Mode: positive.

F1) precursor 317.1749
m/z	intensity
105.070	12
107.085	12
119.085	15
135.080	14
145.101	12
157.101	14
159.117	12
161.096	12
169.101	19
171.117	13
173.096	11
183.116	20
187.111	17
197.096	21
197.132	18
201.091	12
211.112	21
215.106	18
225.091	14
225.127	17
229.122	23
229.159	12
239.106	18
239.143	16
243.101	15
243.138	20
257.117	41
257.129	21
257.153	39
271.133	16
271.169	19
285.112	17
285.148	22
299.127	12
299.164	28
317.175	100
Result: Ion formula C19H25O4+; adduct and structure open. (p = 1.00). tR 8.6 min.
Annotated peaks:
- 105.070 C8H9+
- 107.085 C8H11+
- 119.085 C9H11+
- 135.080 C9H11O+
- 145.101 C11H13+
- 157.101 C12H13+
- 159.117 C12H15+
- 161.096 C11H13O+
- 169.101 C13H13+
- 171.117 C13H15+
- 173.096 C12H13O+
- 183.116 C14H15+
- 187.111 C13H15O+
- 197.096 C14H13O+
- 197.132 C15H17+
- 201.091 C13H13O2+
- 211.112 C15H15O+
- 215.106 C14H15O2+
- 225.127 C16H17O+ (C3H8O3 lost)
- 229.122 C15H17O2+ (C4H8O2 lost)
- 229.159 C16H21O+ (C3H4O3 lost)
- 239.106 C16H15O2+ (C3H10O2 lost)
- 239.143 C17H19O+ (C2H6O3 lost)
- 243.101 C15H15O3+ (C4H10O lost)
- 243.138 C16H19O2+ (C3H6O2 lost)
- 257.117 C16H17O3+ (C3H8O lost)
- 257.153 C17H21O2+ (C2H4O2 lost)
- 271.133 C17H19O3+ (C2H6O lost)
- 271.169 C18H23O2+ (CH2O2 lost)
- 285.148 C18H21O3+ (CH4O lost)
- 299.164 C19H23O3+ (H2O lost)
- 317.175 C19H25O4+ (precursor)

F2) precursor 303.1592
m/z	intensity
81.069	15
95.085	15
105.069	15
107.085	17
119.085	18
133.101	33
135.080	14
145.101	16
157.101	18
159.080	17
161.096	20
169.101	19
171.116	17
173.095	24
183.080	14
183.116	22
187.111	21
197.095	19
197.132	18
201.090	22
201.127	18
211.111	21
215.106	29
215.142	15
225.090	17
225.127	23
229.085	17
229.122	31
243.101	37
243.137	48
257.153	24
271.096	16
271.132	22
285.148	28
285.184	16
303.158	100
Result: Ion formula C18H23O4+; adduct and structure open. (p = 0.99). tR 8.6 min.
Annotated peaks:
- 81.069 C6H9+
- 95.085 C7H11+
- 105.069 C8H9+
- 107.085 C8H11+
- 119.085 C9H11+
- 133.101 C10H13+
- 135.080 C9H11O+
- 145.101 C11H13+
- 157.101 C12H13+
- 159.080 C11H11O+
- 161.096 C11H13O+
- 169.101 C13H13+
- 171.116 C13H15+
- 173.095 C12H13O+
- 183.080 C13H11O+
- 183.116 C14H15+
- 187.111 C13H15O+
- 197.095 C14H13O+
- 197.132 C15H17+
- 201.090 C13H13O2+
- 201.127 C14H17O+
- 211.111 C15H15O+ (C3H8O3 lost)
- 215.106 C14H15O2+ (C4H8O2 lost)
- 215.142 C15H19O+ (C3H4O3 lost)
- 225.090 C15H13O2+ (C3H10O2 lost)
- 225.127 C16H17O+ (C2H6O3 lost)
- 229.085 C14H13O3+ (C4H10O lost)
- 229.122 C15H17O2+ (C3H6O2 lost)
- 243.101 C15H15O3+ (C3H8O lost)
- 243.137 C16H19O2+ (C2H4O2 lost)
- 257.153 C17H21O2+ (CH2O2 lost)
- 271.132 C17H19O3+ (CH4O lost)
- 285.148 C18H21O3+ (H2O lost)
- 303.158 C18H23O4+ (precursor)

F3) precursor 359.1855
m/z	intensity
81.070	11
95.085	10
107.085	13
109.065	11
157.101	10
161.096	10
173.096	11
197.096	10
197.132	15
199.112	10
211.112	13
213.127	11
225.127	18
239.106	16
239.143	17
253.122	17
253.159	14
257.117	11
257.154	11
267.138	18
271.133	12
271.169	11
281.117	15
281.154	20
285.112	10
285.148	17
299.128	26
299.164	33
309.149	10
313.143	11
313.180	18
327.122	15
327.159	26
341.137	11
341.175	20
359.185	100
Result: Ion formula C21H27O5+; adduct and structure open. (p = 1.00). tR 8.6 min.
Annotated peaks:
- 81.070 C6H9+
- 95.085 C7H11+
- 107.085 C8H11+
- 109.065 C7H9O+
- 157.101 C12H13+
- 161.096 C11H13O+
- 173.096 C12H13O+
- 197.096 C14H13O+
- 197.132 C15H17+
- 199.112 C14H15O+
- 211.112 C15H15O+
- 213.127 C15H17O+
- 225.127 C16H17O+
- 239.106 C16H15O2+
- 239.143 C17H19O+
- 253.122 C17H17O2+
- 253.159 C18H21O+
- 257.117 C16H17O3+
- 257.154 C17H21O2+
- 267.138 C18H19O2+ (C3H8O3 lost)
- 271.133 C17H19O3+ (C4H8O2 lost)
- 271.169 C18H23O2+ (C3H4O3 lost)
- 281.117 C18H17O3+ (C3H10O2 lost)
- 281.154 C19H21O2+ (C2H6O3 lost)
- 285.112 C17H17O4+ (C4H10O lost)
- 285.148 C18H21O3+ (C3H6O2 lost)
- 299.128 C18H19O4+ (C3H8O lost)
- 299.164 C19H23O3+ (C2H4O2 lost)
- 309.149 C20H21O3+ (CH6O2 lost)
- 313.143 C19H21O4+ (C2H6O lost)
- 313.180 C20H25O3+ (CH2O2 lost)
- 327.159 C20H23O4+ (CH4O lost)
- 341.175 C21H25O4+ (H2O lost)
- 359.185 C21H27O5+ (precursor)

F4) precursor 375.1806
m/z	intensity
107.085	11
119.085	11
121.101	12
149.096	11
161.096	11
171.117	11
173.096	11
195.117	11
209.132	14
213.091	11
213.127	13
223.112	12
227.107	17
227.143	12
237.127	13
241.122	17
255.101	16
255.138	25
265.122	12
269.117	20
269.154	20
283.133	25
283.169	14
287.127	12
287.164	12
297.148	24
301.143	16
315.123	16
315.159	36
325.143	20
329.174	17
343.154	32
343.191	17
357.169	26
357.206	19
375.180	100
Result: Ion formula C21H27O6+; adduct and structure open. (p = 0.99). tR 8.6 min.
Annotated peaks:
- 107.085 C8H11+
- 119.085 C9H11+
- 121.101 C9H13+
- 149.096 C10H13O+
- 161.096 C11H13O+
- 171.117 C13H15+
- 173.096 C12H13O+
- 195.117 C15H15+
- 209.132 C16H17+
- 213.091 C14H13O2+
- 213.127 C15H17O+
- 223.112 C16H15O+
- 227.107 C15H15O2+
- 227.143 C16H19O+
- 237.127 C17H17O+
- 241.122 C16H17O2+
- 255.101 C16H15O3+
- 255.138 C17H19O2+
- 265.122 C18H17O2+
- 269.117 C17H17O3+
- 269.154 C18H21O2+
- 283.133 C18H19O3+ (C3H8O3 lost)
- 283.169 C19H23O2+ (C2H4O4 lost)
- 287.127 C17H19O4+ (C4H8O2 lost)
- 287.164 C18H23O3+ (C3H4O3 lost)
- 297.148 C19H21O3+ (C2H6O3 lost)
- 301.143 C18H21O4+ (C3H6O2 lost)
- 315.123 C18H19O5+ (C3H8O lost)
- 315.159 C19H23O4+ (C2H4O2 lost)
- 325.143 C20H21O4+ (CH6O2 lost)
- 329.174 C20H25O4+ (CH2O2 lost)
- 343.154 C20H23O5+ (CH4O lost)
- 357.169 C21H25O5+ (H2O lost)
- 375.180 C21H27O6+ (precursor)

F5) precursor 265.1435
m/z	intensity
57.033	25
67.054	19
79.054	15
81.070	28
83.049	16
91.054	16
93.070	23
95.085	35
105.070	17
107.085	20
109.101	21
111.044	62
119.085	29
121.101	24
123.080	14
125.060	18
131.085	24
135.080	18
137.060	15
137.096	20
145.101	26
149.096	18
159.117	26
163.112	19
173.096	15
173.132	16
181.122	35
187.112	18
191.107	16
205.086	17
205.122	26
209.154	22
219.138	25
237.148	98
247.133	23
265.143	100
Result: Ion formula C15H21O4+; adduct and structure open. (p = 1.00). tR 8.7 min.
Annotated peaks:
- 57.033 C3H5O+
- 67.054 C5H7+
- 79.054 C6H7+
- 81.070 C6H9+
- 83.049 C5H7O+
- 91.054 C7H7+
- 93.070 C7H9+
- 95.085 C7H11+
- 105.070 C8H9+
- 107.085 C8H11+
- 109.101 C8H13+
- 111.044 C6H7O2+
- 119.085 C9H11+
- 121.101 C9H13+
- 123.080 C8H11O+
- 125.060 C7H9O2+
- 131.085 C10H11+
- 135.080 C9H11O+
- 137.060 C8H9O2+
- 137.096 C9H13O+
- 145.101 C11H13+
- 149.096 C10H13O+
- 159.117 C12H15+
- 163.112 C11H15O+
- 173.096 C12H13O+ (C3H8O3 lost)
- 173.132 C13H17+ (C2H4O4 lost)
- 181.122 C11H17O2+ (C4H4O2 lost)
- 187.112 C13H15O+ (C2H6O3 lost)
- 191.107 C12H15O2+ (C3H6O2 lost)
- 205.086 C12H13O3+ (C3H8O lost)
- 205.122 C13H17O2+ (C2H4O2 lost)
- 209.154 C13H21O2+ (C2O2 lost)
- 219.138 C14H19O2+ (CH2O2 lost)
- 237.148 C14H21O3+ (CO lost)
- 247.133 C15H19O3+ (H2O lost)
- 265.143 C15H21O4+ (precursor)

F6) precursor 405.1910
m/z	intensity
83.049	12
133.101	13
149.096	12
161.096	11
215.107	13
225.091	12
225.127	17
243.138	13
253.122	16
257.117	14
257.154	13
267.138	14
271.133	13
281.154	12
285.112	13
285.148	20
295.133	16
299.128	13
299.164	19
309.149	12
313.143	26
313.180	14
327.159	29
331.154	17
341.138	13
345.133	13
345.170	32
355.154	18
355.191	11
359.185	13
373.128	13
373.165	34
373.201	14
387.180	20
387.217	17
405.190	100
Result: Ion formula C22H29O7+; adduct and structure open. (p = 1.00). tR 8.7 min.
Annotated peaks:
- 83.049 C5H7O+
- 133.101 C10H13+
- 149.096 C10H13O+
- 161.096 C11H13O+
- 215.107 C14H15O2+
- 225.091 C15H13O2+
- 225.127 C16H17O+
- 243.138 C16H19O2+
- 253.122 C17H17O2+
- 257.117 C16H17O3+
- 257.154 C17H21O2+
- 267.138 C18H19O2+
- 271.133 C17H19O3+
- 281.154 C19H21O2+
- 285.112 C17H17O4+
- 285.148 C18H21O3+
- 295.133 C19H19O3+
- 299.128 C18H19O4+
- 299.164 C19H23O3+
- 309.149 C20H21O3+ (C2H8O4 lost)
- 313.143 C19H21O4+ (C3H8O3 lost)
- 313.180 C20H25O3+ (C2H4O4 lost)
- 327.159 C20H23O4+ (C2H6O3 lost)
- 331.154 C19H23O5+ (C3H6O2 lost)
- 341.138 C20H21O5+ (C2H8O2 lost)
- 345.133 C19H21O6+ (C3H8O lost)
- 345.170 C20H25O5+ (C2H4O2 lost)
- 355.154 C21H23O5+ (CH6O2 lost)
- 359.185 C21H27O5+ (CH2O2 lost)
- 373.165 C21H25O6+ (CH4O lost)
- 387.180 C22H27O6+ (H2O lost)
- 405.190 C22H29O7+ (precursor)

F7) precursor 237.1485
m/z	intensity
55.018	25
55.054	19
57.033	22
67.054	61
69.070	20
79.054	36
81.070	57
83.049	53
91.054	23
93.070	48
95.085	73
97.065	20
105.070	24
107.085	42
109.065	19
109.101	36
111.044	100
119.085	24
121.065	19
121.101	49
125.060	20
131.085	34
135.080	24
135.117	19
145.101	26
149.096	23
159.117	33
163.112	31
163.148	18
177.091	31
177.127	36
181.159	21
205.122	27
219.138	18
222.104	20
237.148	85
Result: Ion formula C14H21O3+; adduct and structure open. (p = 1.00). tR 8.7 min.
Annotated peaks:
- 55.018 C3H3O+
- 55.054 C4H7+
- 57.033 C3H5O+
- 67.054 C5H7+
- 69.070 C5H9+
- 79.054 C6H7+
- 81.070 C6H9+
- 83.049 C5H7O+
- 91.054 C7H7+
- 93.070 C7H9+
- 95.085 C7H11+
- 97.065 C6H9O+
- 105.070 C8H9+
- 107.085 C8H11+
- 109.065 C7H9O+
- 109.101 C8H13+
- 111.044 C6H7O2+
- 119.085 C9H11+
- 121.065 C8H9O+
- 121.101 C9H13+
- 125.060 C7H9O2+
- 131.085 C10H11+
- 135.080 C9H11O+
- 135.117 C10H15+
- 145.101 C11H13+ (C3H8O3 lost)
- 149.096 C10H13O+ (C4H8O2 lost)
- 159.117 C12H15+ (C2H6O3 lost)
- 163.112 C11H15O+ (C3H6O2 lost)
- 163.148 C12H19+ (C2H2O3 lost)
- 177.091 C11H13O2+ (C3H8O lost)
- 177.127 C12H17O+ (C2H4O2 lost)
- 181.159 C12H21O+ (C2O2 lost)
- 205.122 C13H17O2+ (CH4O lost)
- 219.138 C14H19O2+ (H2O lost)
- 237.148 C14H21O3+ (precursor)

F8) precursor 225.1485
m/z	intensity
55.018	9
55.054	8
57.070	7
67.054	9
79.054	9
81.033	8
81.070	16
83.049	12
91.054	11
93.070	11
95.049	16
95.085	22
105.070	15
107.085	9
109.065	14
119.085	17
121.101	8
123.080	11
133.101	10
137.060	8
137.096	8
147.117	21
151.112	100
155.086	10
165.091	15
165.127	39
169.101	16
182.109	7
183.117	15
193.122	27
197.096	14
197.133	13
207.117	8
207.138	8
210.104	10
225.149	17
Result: C13H21O3+; most likely C13H20O3 as [M+H]+. No structure assigned. (p = 0.95). tR 8.7 min.
Annotated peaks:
- 55.018 C3H3O+
- 55.054 C4H7+
- 57.070 C4H9+
- 67.054 C5H7+
- 79.054 C6H7+
- 81.033 C5H5O+
- 81.070 C6H9+
- 83.049 C5H7O+
- 91.054 C7H7+
- 93.070 C7H9+
- 95.049 C6H7O+
- 95.085 C7H11+
- 105.070 C8H9+
- 107.085 C8H11+
- 109.065 C7H9O+
- 119.085 C9H11+
- 121.101 C9H13+
- 123.080 C8H11O+
- 133.101 C10H13+ (C3H8O3 lost)
- 137.060 C8H9O2+ (C5H12O lost)
- 137.096 C9H13O+ (C4H8O2 lost)
- 147.117 C11H15+ (C2H6O3 lost)
- 151.112 C10H15O+ (C3H6O2 lost)
- 155.086 C12H11+ (CH10O3 lost)
- 165.091 C10H13O2+ (C3H8O lost)
- 165.127 C11H17O+ (C2H4O2 lost)
- 193.122 C12H17O2+ (CH4O lost)
- 207.138 C13H19O2+ (H2O lost)
- 225.149 C13H21O3+ (precursor)

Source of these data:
Acquired on: Orbitrap Fusion Lumos
Method: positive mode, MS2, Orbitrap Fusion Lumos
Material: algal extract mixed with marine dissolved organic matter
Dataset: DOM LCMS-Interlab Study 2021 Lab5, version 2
